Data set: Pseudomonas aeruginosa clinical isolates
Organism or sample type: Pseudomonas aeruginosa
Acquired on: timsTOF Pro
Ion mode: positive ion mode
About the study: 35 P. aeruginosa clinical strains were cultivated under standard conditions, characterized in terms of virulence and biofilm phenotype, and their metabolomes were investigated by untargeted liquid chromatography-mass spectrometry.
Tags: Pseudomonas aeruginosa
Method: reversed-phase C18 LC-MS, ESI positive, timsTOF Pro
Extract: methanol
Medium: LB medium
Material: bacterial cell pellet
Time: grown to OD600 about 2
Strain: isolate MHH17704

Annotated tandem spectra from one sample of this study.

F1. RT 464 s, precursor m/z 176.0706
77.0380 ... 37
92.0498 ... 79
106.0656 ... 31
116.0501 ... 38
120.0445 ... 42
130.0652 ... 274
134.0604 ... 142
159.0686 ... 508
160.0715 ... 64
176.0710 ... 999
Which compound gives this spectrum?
Ion formula C10H10NO2+; adduct and structure open. Likely class: Quinolines and derivatives.
Assigned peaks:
- 176.0710 C10H10NO2+ precursor
- 159.0686 C10H9NO+•
- 134.0604 C8H8NO+
- 130.0652 C9H8N+
- 120.0445 C7H6NO+
- 116.0501 C8H6N+
- 106.0656 C7H8N+
- 92.0498 C6H6N+
- 77.0380 C6H5+

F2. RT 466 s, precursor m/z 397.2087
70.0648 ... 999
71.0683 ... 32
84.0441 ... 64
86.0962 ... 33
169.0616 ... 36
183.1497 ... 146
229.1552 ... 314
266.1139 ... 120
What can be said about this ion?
Ion formula C18H29N4O6+; adduct and structure open. Likely class: Polypeptides. Possibly formed in the source.
Assigned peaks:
- 266.1139 C12H16N3O4+
- 229.1552 C11H21N2O3+
- 183.1497 C10H19N2O+
- 84.0441 C4H6NO+
- 70.0648 C4H8N+

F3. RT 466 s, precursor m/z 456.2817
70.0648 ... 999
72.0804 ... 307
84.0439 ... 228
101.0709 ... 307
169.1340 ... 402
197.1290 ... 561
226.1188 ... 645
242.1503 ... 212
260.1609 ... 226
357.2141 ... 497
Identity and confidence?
Ion C21H38N5O6+, likely [M+H]+ of C21H37N5O6; structure open.
Chance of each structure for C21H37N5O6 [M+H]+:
- CC(C)CC(NC(=O)C(CCC(N)=O)NC(=O)C1CCCN1C(=O)C(N)C(C)C)C(=O)O (in silico) 15%
- CCC(C)C(NC(=O)C(CCC(N)=O)NC(=O)C1CCCN1C(=O)C(N)C(C)C)C(=O)O (in silico) 5%
- none of these 80%
Assigned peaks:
- 357.2141 C16H29N4O5+
- 260.1609 C11H22N3O4+
- 242.1503 C11H20N3O3+
- 226.1188 C10H16N3O3+
- 197.1290 C10H17N2O2+
- 169.1340 C9H17N2O+
- 101.0709 C4H9N2O+
- 84.0439 C4H6NO+
- 72.0804 C4H10N+
- 70.0648 C4H8N+

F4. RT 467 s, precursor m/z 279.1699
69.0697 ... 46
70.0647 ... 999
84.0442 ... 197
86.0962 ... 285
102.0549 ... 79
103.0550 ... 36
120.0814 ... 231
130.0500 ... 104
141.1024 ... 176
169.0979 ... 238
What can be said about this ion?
Ion C15H23N2O3+, likely [M+H]+ of C15H22N2O3; structure open. Likely class: Carboxylic acids and derivatives.
Chance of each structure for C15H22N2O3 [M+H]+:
- H-Leu-Phe-OH, CC(C)CC(N)C(=O)NC(Cc1ccccc1)C(=O)O 7%
- H-Ile-Phe, CCC(C)C(N)C(=O)NC(Cc1ccccc1)C(=O)O 5%
- Phenylalanylisoleucine, CCC(C)C(NC(=O)C(N)Cc1ccccc1)C(=O)O 5%
- H-Phe-Leu-OH, CC(C)CC(NC(=O)C(N)Cc1ccccc1)C(=O)O 4%
- none of these 79%
Assigned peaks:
- 169.0979 C8H13N2O2+
- 141.1024 C7H13N2O+
- 130.0500 C5H8NO3+
- 120.0814 C8H10N+
- 102.0549 C4H8NO2+
- 86.0962 C5H12N+
- 84.0442 C4H6NO+
- 70.0647 C4H8N+
- 69.0697 C5H9+

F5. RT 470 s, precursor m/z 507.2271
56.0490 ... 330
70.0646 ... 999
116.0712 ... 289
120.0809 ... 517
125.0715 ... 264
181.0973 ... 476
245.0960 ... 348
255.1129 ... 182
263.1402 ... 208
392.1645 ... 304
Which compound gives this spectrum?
Ion C24H35N4O6S+, likely [M+H]+ of C24H34N4O6S; structure open. Likely class: Polypeptides.
Chance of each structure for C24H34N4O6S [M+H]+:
- CS(=O)CCC(N)C(=O)N1CCCC1C(=O)NC(Cc1ccccc1)C(=O)N1CCCC1C(=O)O (in silico) 19%
- none of these 81%
Assigned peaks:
- 392.1645 C19H26N3O4S+
- 263.1402 C14H19N2O3+
- 181.0973 C9H13N2O2+
- 125.0715 C6H9N2O+
- 120.0809 C8H10N+
- 116.0712 C5H10NO2+
- 70.0646 C4H8N+
- 56.0490 C3H6N+

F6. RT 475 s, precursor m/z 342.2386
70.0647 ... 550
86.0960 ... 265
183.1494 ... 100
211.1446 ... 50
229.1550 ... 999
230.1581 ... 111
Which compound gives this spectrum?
Level 2: diprotin A | C17H31N3O4 | [M+H]+ | CCC(C)C(N)C(=O)N1CCCC1C(=O)NC(C(=O)O)C(C)CC A positional isomer or stereoisomer could give the same spectrum. Compound class: Carboxylic acids and derivatives.
Assigned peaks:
- 229.1550 C11H21N2O3+
- 211.1446 C11H19N2O2+
- 183.1494 C10H19N2O+
- 86.0960 C5H12N+
- 70.0647 C4H8N+

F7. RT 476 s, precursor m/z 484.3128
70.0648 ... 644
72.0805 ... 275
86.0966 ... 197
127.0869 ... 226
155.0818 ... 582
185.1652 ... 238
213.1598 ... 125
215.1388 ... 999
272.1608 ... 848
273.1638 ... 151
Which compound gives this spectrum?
Ion C23H42N5O6+, likely [M+H]+ of C23H41N5O6; structure open. Likely class: Polypeptides.
Chance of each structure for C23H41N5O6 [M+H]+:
- CC(C)CC(NC(=O)C(N)C(C)C)C(=O)NCC(=O)N1CCCC1C(=O)NC(C(=O)O)C(C)C 47%
- CCC(C)C(NC(=O)C(N)C(C)C)C(=O)NCC(=O)N1CCCC1C(=O)NC(C(=O)O)C(C)C (in silico) 4%
- CCC(C)C(N)C(=O)NC(C(=O)NCC(=O)N1CCCC1C(=O)NC(C(=O)O)C(C)C)C(C)C (in silico) 4%
- none of these 45%
Assigned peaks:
- 272.1608 C12H22N3O4+
- 215.1388 C10H19N2O3+
- 213.1598 C11H21N2O2+
- 185.1652 C10H21N2O+
- 155.0818 C7H11N2O2+
- 127.0869 C6H11N2O+
- 86.0966 C5H12N+
- 72.0805 C4H10N+
- 70.0648 C4H8N+

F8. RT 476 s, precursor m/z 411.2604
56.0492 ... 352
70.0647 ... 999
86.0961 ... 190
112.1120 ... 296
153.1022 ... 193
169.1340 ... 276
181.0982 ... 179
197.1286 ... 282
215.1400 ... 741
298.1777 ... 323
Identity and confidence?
Ion C20H35N4O5+, likely [M+H]+ of C20H34N4O5; structure open.
Assigned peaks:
- 298.1777 C16H26O5+•
- 215.1400 C10H19N2O3+
- 197.1286 C10H17N2O2+
- 181.0982 C9H13N2O2+
- 169.1340 C9H17N2O+
- 153.1022 C8H13N2O+
- 112.1120 C7H14N+
- 86.0961 C5H12N+
- 70.0647 C4H8N+
- 56.0492 C3H6N+

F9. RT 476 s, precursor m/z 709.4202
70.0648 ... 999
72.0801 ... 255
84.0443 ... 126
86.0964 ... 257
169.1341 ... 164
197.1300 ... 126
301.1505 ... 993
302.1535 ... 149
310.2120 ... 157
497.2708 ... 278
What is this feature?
Ion C33H57N8O9+, likely [M+H]+ of C33H56N8O9; structure open. Likely class: Polypeptides.
Assigned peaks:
- 497.2708 C22H37N6O7+
- 169.1341 C9H17N2O+
- 86.0964 C5H12N+
- 84.0443 C4H6NO+
- 72.0801 C4H10N+
- 70.0648 C4H8N+

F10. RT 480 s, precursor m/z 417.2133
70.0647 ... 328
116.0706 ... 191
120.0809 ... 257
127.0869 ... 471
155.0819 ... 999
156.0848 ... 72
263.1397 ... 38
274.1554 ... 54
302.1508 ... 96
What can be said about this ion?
Ion C21H29N4O5+, likely [M+H]+ of C21H28N4O5; structure open.
Chance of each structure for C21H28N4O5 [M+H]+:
- NCC(=O)N1CCCC1C(=O)NC(Cc1ccccc1)C(=O)N1CCCC1C(=O)O (in silico) 21%
- none of these 79%
Assigned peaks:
- 302.1508 C16H20N3O3+
- 274.1554 C15H20N3O2+
- 155.0819 C7H11N2O2+
- 127.0869 C6H11N2O+
- 120.0809 C8H10N+
- 116.0706 C5H10NO2+
- 70.0647 C4H8N+

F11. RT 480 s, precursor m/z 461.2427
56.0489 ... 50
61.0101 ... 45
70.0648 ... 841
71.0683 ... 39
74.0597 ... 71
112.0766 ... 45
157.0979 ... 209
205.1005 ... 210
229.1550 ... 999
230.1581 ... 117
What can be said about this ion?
Ion formula C20H37N4O6S+; adduct and structure open. Likely class: Carboxylic acids and derivatives.
Assigned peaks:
- 229.1550 C11H21N2O3+
- 157.0979 C7H13N2O2+
- 112.0766 C6H10NO+
- 74.0597 C3H8NO+
- 70.0648 C4H8N+
- 61.0101 C2H5S+
- 56.0489 C3H6N+

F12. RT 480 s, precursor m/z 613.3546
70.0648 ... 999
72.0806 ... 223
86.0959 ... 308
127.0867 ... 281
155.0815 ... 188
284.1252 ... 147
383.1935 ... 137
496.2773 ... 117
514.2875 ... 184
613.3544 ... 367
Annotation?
Ion C28H49N6O9+, likely [M+H]+ of C28H48N6O9; structure open.
Assigned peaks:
- 613.3544 C28H49N6O9+ precursor
- 514.2875 C23H40N5O8+
- 496.2773 C23H38N5O7+
- 383.1935 C17H27N4O6+
- 284.1252 C12H18N3O5+
- 155.0815 C7H11N2O2+
- 127.0867 C6H11N2O+
- 86.0959 C5H12N+
- 72.0806 C4H10N+
- 70.0648 C4H8N+

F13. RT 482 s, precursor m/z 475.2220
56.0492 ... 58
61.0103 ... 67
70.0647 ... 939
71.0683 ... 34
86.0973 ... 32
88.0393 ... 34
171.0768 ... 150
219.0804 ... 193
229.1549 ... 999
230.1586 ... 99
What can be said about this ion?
Ion formula C20H35N4O7S+; adduct and structure open.
Assigned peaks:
- 229.1549 C11H21N2O3+
- 171.0768 C7H11N2O3+
- 70.0647 C4H8N+
- 61.0103 C2H5S+
- 56.0492 C3H6N+

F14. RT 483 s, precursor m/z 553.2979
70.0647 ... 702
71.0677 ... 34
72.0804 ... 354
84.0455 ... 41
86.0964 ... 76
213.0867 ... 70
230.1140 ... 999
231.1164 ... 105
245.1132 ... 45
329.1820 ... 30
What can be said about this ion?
Ion C25H41N6O8+, likely [M+H]+ of C25H40N6O8; structure open.
Chance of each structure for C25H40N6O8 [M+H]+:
- CCC(C)C(NC(=O)C1CCC(=O)N1)C(=O)NC(C(=O)N1CCCC1C(=O)NC(CC(N)=O)C(=O)O)C(C)C (in silico) 16%
- CC(C)CC(NC(=O)C1CCC(=O)N1)C(=O)NC(C(=O)N1CCCC1C(=O)NC(CC(N)=O)C(=O)O)C(C)C (in silico) 3%
- none of these 81%
Assigned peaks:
- 245.1132 C10H17N2O5+
- 230.1140 C9H16N3O4+
- 213.0867 C9H13N2O4+
- 86.0964 C5H12N+
- 72.0804 C4H10N+
- 70.0647 C4H8N+

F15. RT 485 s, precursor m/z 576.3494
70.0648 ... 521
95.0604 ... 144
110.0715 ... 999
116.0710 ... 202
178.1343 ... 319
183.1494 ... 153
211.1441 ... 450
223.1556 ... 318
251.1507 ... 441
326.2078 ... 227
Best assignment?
Ion C28H46N7O6+, likely [M+H]+ of C28H45N7O6; structure open.
Chance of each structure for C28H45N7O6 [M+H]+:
- CC(C)CC(NC(=O)C1CCCN1C(=O)C(CC(C)C)NC(=O)C(N)Cc1cnc[nH]1)C(=O)N1CCCC1C(=O)O 30%
- CC(C)CC(N)C(=O)NC(Cc1cnc[nH]1)C(=O)N1CCCC1C(=O)NC(CC(C)C)C(=O)N1CCCC1C(=O)O (in silico) 4%
- none of these 66%
Assigned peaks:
- 326.2078 C16H28N3O4+
- 251.1507 C12H19N4O2+
- 223.1556 C11H19N4O+
- 211.1441 C11H19N2O2+
- 183.1494 C10H19N2O+
- 178.1343 C10H16N3+
- 116.0710 C5H10NO2+
- 110.0715 C5H8N3+
- 95.0604 C5H7N2+
- 70.0648 C4H8N+

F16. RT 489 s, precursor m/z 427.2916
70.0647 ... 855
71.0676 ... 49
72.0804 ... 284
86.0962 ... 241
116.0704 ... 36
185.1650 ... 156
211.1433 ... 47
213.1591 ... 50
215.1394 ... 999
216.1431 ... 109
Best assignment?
Ion C21H39N4O5+, likely [M+H]+ of C21H38N4O5; structure open. Likely class: Polypeptides.
Chance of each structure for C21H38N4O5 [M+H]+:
- CC(C)CC(NC(=O)C(N)C(C)C)C(=O)N1CCCC1C(=O)NC(C(=O)O)C(C)C 15%
- CCC(C)C(NC(=O)C(N)C(C)C)C(=O)N1CCCC1C(=O)NC(C(=O)O)C(C)C (in silico) 7%
- none of these 78%
Assigned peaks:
- 215.1394 C10H19N2O3+
- 213.1591 C11H21N2O2+
- 185.1650 C10H21N2O+
- 86.0962 C5H12N+
- 72.0804 C4H10N+
- 70.0647 C4H8N+

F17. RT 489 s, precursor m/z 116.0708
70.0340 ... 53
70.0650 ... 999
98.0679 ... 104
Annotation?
Ion formula C5H10NO2+; adduct and structure open. Likely class: Carboxylic acids and derivatives. Possibly formed in the source.
Assigned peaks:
- 70.0650 C4H8N+

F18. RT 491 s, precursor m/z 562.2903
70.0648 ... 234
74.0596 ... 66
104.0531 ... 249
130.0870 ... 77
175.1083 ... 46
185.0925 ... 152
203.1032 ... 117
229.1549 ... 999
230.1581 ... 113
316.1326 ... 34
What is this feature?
Ion C24H44N5O8S+, likely [M+H]+ of C24H43N5O8S; structure open.
Chance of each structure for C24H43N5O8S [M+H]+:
- CSCCC(NC(=O)C(NC(=O)C(N)C(C)O)C(C)O)C(=O)N1CCCC1C(=O)NC(CC(C)C)C(=O)O (in silico) 7%
- CCC(C)C(NC(=O)C1CCCN1C(=O)C(CCSC)NC(=O)C(NC(=O)C(N)C(C)O)C(C)O)C(=O)O (in silico) 5%
- none of these 88%
Assigned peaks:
- 229.1549 C11H21N2O3+
- 203.1032 C8H15N2O4+
- 185.0925 C8H13N2O3+
- 175.1083 C7H15N2O3+
- 130.0870 C6H12NO2+
- 104.0531 C4H10NS+
- 74.0596 C3H8NO+
- 70.0648 C4H8N+

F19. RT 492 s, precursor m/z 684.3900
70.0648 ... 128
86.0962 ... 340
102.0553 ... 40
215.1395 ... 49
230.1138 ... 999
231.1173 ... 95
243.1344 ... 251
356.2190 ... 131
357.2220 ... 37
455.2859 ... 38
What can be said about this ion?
Ion C31H54N7O10+, likely [M+H]+ of C31H53N7O10; structure open. Likely class: Carboxylic acids and derivatives.
Assigned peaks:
- 243.1344 C11H19N2O4+
- 230.1138 C9H16N3O4+
- 215.1395 C10H19N2O3+
- 86.0962 C5H12N+
- 70.0648 C4H8N+

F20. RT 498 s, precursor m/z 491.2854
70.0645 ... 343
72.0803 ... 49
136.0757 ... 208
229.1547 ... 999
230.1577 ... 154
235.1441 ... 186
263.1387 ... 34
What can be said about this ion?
Ion formula C25H39N4O6+; adduct and structure open. Likely class: Carboxylic acids and derivatives.
Assigned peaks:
- 235.1441 C13H19N2O2+
- 229.1547 C11H21N2O3+
- 136.0757 C8H10NO+
- 72.0803 C4H10N+
- 70.0645 C4H8N+

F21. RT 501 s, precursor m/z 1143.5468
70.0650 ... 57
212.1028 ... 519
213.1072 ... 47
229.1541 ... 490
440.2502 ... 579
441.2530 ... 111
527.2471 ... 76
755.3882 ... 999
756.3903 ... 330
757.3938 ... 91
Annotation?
No annotation.

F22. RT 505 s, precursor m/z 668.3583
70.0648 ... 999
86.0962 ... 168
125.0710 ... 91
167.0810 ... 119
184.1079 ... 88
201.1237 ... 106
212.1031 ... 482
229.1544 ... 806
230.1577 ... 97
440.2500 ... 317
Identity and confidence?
Ion C30H50N7O10+, likely [M+H]+ of C30H49N7O10; structure open.
Assigned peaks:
- 229.1544 C11H21N2O3+
- 212.1031 C9H14N3O3+
- 201.1237 C9H17N2O3+
- 184.1079 C8H14N3O2+
- 167.0810 C8H11N2O2+
- 125.0710 C6H9N2O+
- 86.0962 C5H12N+
- 70.0648 C4H8N+

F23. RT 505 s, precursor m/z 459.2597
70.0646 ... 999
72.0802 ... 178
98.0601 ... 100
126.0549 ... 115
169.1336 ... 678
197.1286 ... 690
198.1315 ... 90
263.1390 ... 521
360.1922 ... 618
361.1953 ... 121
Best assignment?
Ion C24H35N4O5+, likely [M+H]+ of C24H34N4O5; structure open. Likely class: Polypeptides.
Chance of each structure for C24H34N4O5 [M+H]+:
- CC(C)C(N)C(=O)N1CCCC1C(=O)N1CCCC1C(=O)NC(Cc1ccccc1)C(=O)O (in silico) 22%
- none of these 78%
Assigned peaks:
- 360.1922 C19H26N3O4+
- 263.1390 C14H19N2O3+
- 197.1286 C10H17N2O2+
- 169.1336 C9H17N2O+
- 126.0549 C6H8NO2+
- 98.0601 C5H8NO+
- 72.0802 C4H10N+
- 70.0646 C4H8N+

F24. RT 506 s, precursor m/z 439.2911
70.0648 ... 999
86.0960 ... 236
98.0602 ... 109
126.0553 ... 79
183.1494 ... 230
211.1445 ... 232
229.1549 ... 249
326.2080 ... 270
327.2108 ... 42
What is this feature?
Ion C22H39N4O5+, likely [M+H]+ of C22H38N4O5; structure open. Likely class: Polypeptides.
Chance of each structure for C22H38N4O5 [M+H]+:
- CC(C)CC(N)C(=O)N1CCCC1C(=O)N1CCCC1C(=O)NC(CC(C)C)C(=O)O 4%
- CCC(C)C(NC(=O)C1CCCN1C(=O)C1CCCN1C(=O)C(N)CC(C)C)C(=O)O (in silico) 4%
- CCC(C)C(N)C(=O)N1CCCC1C(=O)N1CCCC1C(=O)NC(C(=O)O)C(C)CC (in silico) 3%
- CCC(C)C(N)C(=O)N1CCCC1C(=O)N1CCCC1C(=O)NC(CC(C)C)C(=O)O (in silico) 3%
- none of these 86%
Assigned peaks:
- 326.2080 C16H28N3O4+
- 229.1549 C11H21N2O3+
- 211.1445 C11H19N2O2+
- 183.1494 C10H19N2O+
- 126.0553 C6H8NO2+
- 98.0602 C5H8NO+
- 86.0960 C5H12N+
- 70.0648 C4H8N+

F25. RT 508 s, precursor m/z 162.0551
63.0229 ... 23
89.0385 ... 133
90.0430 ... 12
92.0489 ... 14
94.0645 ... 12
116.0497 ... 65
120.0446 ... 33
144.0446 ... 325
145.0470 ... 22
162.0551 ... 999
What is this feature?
Ion C9H8NO2+, likely [M+H]+ of C9H7NO2; structure open.
Chance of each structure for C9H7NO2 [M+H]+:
- 2,4-Quinolinediol, Oc1cc(O)c2ccccc2n1 21%
- 2,8-Quinolinediol, O=c1ccc2cccc(O)c2[nH]1 6%
- quinoline-2,6-diol, Oc1ccc2nc(O)ccc2c1 4%
- 7-hydroxy-1H-quinolin-2-one, O=c1ccc2ccc(O)cc2[nH]1 4%
- none of these 65%
Assigned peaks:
- 162.0551 C9H8NO2+ precursor
- 144.0446 C9H6NO+
- 120.0446 C7H6NO+
- 116.0497 C8H6N+
- 92.0489 C6H6N+
- 89.0385 C7H5+
- 63.0229 C5H3+

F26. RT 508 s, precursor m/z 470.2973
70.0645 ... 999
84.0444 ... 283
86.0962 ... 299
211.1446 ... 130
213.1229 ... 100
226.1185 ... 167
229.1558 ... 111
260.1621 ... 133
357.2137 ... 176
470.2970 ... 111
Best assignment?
Ion C22H40N5O6+, likely [M+H]+ of C22H39N5O6; structure open.
Assigned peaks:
- 470.2970 C22H40N5O6+ precursor
- 357.2137 C16H29N4O5+
- 229.1558 C11H21N2O3+
- 226.1185 C10H16N3O3+
- 213.1229 C10H17N2O3+
- 211.1446 C11H19N2O2+
- 86.0962 C5H12N+
- 84.0444 C4H6NO+
- 70.0645 C4H8N+

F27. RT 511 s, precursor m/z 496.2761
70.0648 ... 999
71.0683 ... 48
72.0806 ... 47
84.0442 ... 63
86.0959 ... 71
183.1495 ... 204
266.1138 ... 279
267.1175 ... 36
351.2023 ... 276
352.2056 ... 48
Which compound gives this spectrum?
Ion C23H38N5O7+, likely [M+H]+ of C23H37N5O7; structure open. Likely class: Polypeptides.
Chance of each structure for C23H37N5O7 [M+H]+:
- CCC(C)C(NC(=O)C1CCCN1C(=O)CNC(=O)C1CCC(=O)N1)C(=O)NC(C(=O)O)C(C)C (in silico) 8%
- CC(C)CC(NC(=O)C1CCCN1C(=O)CNC(=O)C1CCC(=O)N1)C(=O)NC(C(=O)O)C(C)C (in silico) 6%
- none of these 86%
Assigned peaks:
- 351.2023 C17H27N4O4+
- 266.1138 C12H16N3O4+
- 183.1495 C10H19N2O+
- 86.0959 C5H12N+
- 84.0442 C4H6NO+
- 72.0806 C4H10N+
- 70.0648 C4H8N+

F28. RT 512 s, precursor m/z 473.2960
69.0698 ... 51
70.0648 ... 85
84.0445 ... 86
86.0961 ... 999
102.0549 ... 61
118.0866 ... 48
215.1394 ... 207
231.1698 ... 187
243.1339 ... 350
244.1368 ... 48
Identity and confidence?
Ion formula C22H41N4O7+; adduct and structure open.
Assigned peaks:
- 243.1339 C11H19N2O4+
- 231.1698 C11H23N2O3+
- 215.1394 C10H19N2O3+
- 118.0866 C5H12NO2+
- 102.0549 C4H8NO2+
- 86.0961 C5H12N+
- 84.0445 C4H6NO+
- 70.0648 C4H8N+
- 69.0698 C5H9+

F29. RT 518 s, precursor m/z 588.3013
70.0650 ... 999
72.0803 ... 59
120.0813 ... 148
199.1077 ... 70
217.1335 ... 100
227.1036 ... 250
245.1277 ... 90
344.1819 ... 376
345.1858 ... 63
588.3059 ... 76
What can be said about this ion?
Ion C29H42N5O8+, likely [M+H]+ of C29H41N5O8; structure open.
Chance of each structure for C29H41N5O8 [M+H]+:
- CC(C)C(NC(=O)C(CCC(=O)O)NC(=O)C1CCCN1C(=O)C(Cc1ccccc1)NC(=O)C1CCCN1)C(=O)O (in silico) 17%
- CC(C)C(NC(=O)C(CCC(=O)O)NC(=O)C1CCCN1C(=O)C1CCCN1C(=O)C(N)Cc1ccccc1)C(=O)O (in silico) 5%
- none of these 78%
Assigned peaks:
- 588.3059 C29H42N5O8+ precursor
- 344.1819 C15H26N3O6+
- 227.1036 C10H15N2O4+
- 217.1335 C13H17N2O+
- 199.1077 C9H15N2O3+
- 120.0813 C8H10N+
- 72.0803 C4H10N+
- 70.0650 C4H8N+

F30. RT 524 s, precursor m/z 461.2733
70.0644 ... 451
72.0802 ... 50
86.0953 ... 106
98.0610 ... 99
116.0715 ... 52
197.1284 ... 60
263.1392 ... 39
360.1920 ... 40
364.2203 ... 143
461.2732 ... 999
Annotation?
Ion C22H38N4NaO5+, likely [M+Na]+ of C22H38N4O5; structure open. Likely class: Polypeptides. This ion alone may not settle the call.
Assigned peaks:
- 461.2732 C22H38N4NaO5+ precursor
- 364.2203 C17H31N3NaO4+
- 360.1920 C19H26N3O4+
- 263.1392 C14H19N2O3+
- 197.1284 C10H17N2O2+
- 116.0715 C5H10NO2+
- 98.0610 C5H8NO+
- 72.0802 C4H10N+
- 70.0644 C4H8N+

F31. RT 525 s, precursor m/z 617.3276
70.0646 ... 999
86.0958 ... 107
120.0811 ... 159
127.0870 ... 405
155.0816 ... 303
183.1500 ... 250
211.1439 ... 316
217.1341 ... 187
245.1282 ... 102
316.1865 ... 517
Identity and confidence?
Ion C30H45N6O8+, likely [M+H]+ of C30H44N6O8; structure open. Likely class: Polypeptides.
Chance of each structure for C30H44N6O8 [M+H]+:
- CC(C)CC(NC(=O)C1CCCN1C(=O)C(Cc1ccccc1)NC(=O)C1CCCN1C(=O)CN)C(=O)NC(CO)C(=O)O (in silico) 8%
- CCC(C)C(NC(=O)C1CCCN1C(=O)C(Cc1ccccc1)NC(=O)C1CCCN1C(=O)CN)C(=O)NC(CO)C(=O)O (in silico) 8%
- none of these 84%
Assigned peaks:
- 316.1865 C14H26N3O5+
- 245.1282 C14H17N2O2+
- 217.1341 C13H17N2O+
- 211.1439 C11H19N2O2+
- 183.1500 C10H19N2O+
- 155.0816 C7H11N2O2+
- 127.0870 C6H11N2O+
- 120.0811 C8H10N+
- 86.0958 C5H12N+
- 70.0646 C4H8N+

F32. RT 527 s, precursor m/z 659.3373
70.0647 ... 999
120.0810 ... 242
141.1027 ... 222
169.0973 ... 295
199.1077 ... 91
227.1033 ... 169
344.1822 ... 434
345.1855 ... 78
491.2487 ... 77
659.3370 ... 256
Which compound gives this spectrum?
Ion C32H47N6O9+, likely [M+H]+ of C32H46N6O9; structure open. Likely class: Carboxylic acids and derivatives.
Chance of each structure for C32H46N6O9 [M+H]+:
- CC(N)C(=O)N1CCCC1C(=O)NC(Cc1ccccc1)C(=O)N1CCCC1C(=O)NC(CCC(=O)O)C(=O)NC(C(=O)O)C(C)C (in silico) 24%
- none of these 76%
Assigned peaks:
- 659.3370 C32H47N6O9+ precursor
- 344.1822 C15H26N3O6+
- 199.1077 C9H15N2O3+
- 169.0973 C8H13N2O2+
- 141.1027 C7H13N2O+
- 120.0810 C8H10N+
- 70.0647 C4H8N+

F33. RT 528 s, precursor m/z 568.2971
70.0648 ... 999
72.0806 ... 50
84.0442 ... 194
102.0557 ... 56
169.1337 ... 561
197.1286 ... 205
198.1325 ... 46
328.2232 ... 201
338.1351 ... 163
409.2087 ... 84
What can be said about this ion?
Ion C26H42N5O9+, likely [M+H]+ of C26H41N5O9; structure open. Likely class: Polypeptides.
Chance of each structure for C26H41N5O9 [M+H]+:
- CC(C)CC(NC(=O)C(NC(=O)C1CCCN1C(=O)C(CCC(=O)O)NC(=O)C1CCC(=O)N1)C(C)C)C(=O)O (in silico) 12%
- none of these 88%
Assigned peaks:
- 409.2087 C19H29N4O6+
- 338.1351 C15H20N3O6+
- 328.2232 C16H30N3O4+
- 197.1286 C10H17N2O2+
- 169.1337 C9H17N2O+
- 102.0557 C4H8NO2+
- 84.0442 C4H6NO+
- 72.0806 C4H10N+
- 70.0648 C4H8N+

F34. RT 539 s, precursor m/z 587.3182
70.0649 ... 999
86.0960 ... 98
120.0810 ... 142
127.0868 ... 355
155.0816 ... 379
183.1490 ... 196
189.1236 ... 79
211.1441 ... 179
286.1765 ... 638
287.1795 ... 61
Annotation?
Ion C29H43N6O7+, likely [M+H]+ of C29H42N6O7; structure open. Likely class: Polypeptides.
Chance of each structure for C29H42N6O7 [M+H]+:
- CC(C)CC(NC(=O)C1CCCN1C(=O)C(Cc1ccccc1)NC(=O)C1CCCN1C(=O)CN)C(=O)NCC(=O)O (in silico) 18%
- none of these 82%
Assigned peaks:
- 286.1765 C13H24N3O4+
- 211.1441 C11H19N2O2+
- 189.1236 C8H17N2O3+
- 183.1490 C10H19N2O+
- 155.0816 C7H11N2O2+
- 127.0868 C6H11N2O+
- 120.0810 C8H10N+
- 86.0960 C5H12N+
- 70.0649 C4H8N+

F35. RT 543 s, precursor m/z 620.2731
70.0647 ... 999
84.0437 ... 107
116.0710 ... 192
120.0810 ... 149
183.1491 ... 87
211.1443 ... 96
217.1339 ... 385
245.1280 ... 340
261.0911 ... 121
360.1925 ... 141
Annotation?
Ion C29H42N5O8S+, likely [M+H]+ of C29H41N5O8S; structure open.
Chance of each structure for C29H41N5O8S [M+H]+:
- CSCCC(NC(=O)C(N)CCC(=O)O)C(=O)N1CCCC1C(=O)NC(Cc1ccccc1)C(=O)N1CCCC1C(=O)O (in silico) 23%
- none of these 77%
Assigned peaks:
- 245.1280 C14H17N2O2+
- 217.1339 C13H17N2O+
- 211.1443 C11H19N2O2+
- 183.1491 C10H19N2O+
- 120.0810 C8H10N+
- 116.0710 C5H10NO2+
- 84.0437 C4H6NO+
- 70.0647 C4H8N+

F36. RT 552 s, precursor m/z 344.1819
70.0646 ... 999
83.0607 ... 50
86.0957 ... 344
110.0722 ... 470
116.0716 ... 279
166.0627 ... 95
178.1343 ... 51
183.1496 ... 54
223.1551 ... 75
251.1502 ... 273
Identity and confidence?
Ion C15H26N3O6+, likely [M+H]+ of C15H25N3O6; structure open.
Assigned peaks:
- 251.1502 C11H23O6+
- 223.1551 C10H23O5+
- 183.1496 C10H19N2O+
- 178.1343 C10H16N3+
- 116.0716 C5H10NO2+
- 110.0722 C5H8N3+
- 86.0957 C5H12N+
- 83.0607 C4H7N2+
- 70.0646 C4H8N+

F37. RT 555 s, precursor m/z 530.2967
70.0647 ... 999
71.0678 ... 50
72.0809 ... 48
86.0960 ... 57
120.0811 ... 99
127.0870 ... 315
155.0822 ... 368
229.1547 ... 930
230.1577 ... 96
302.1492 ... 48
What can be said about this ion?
Ion C27H40N5O6+, likely [M+H]+ of C27H39N5O6; structure open. Likely class: Polypeptides.
Chance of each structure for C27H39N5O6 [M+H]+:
- CCC(C)C(NC(=O)C1CCCN1C(=O)C(Cc1ccccc1)NC(=O)C1CCCN1C(=O)CN)C(=O)O 49%
- CC(C)CC(NC(=O)C1CCCN1C(=O)C(Cc1ccccc1)NC(=O)C1CCCN1C(=O)CN)C(=O)O 21%
- none of these 30%
Assigned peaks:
- 302.1492 C16H20N3O3+
- 229.1547 C11H21N2O3+
- 155.0822 C7H11N2O2+
- 127.0870 C6H11N2O+
- 120.0811 C8H10N+
- 86.0960 C5H12N+
- 72.0809 C4H10N+
- 70.0647 C4H8N+

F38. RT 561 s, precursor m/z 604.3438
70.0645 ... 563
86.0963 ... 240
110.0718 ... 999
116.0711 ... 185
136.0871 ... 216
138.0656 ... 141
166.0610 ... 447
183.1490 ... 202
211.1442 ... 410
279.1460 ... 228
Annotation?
Ion C29H46N7O7+, likely [M+H]+ of C29H45N7O7; structure open.
Assigned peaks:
- 279.1460 C13H19N4O3+
- 211.1442 C11H19N2O2+
- 183.1490 C10H19N2O+
- 166.0610 C7H8N3O2+
- 138.0656 C6H8N3O+
- 136.0871 C7H10N3+
- 116.0711 C5H10NO2+
- 110.0718 C5H8N3+
- 86.0963 C5H12N+
- 70.0645 C4H8N+
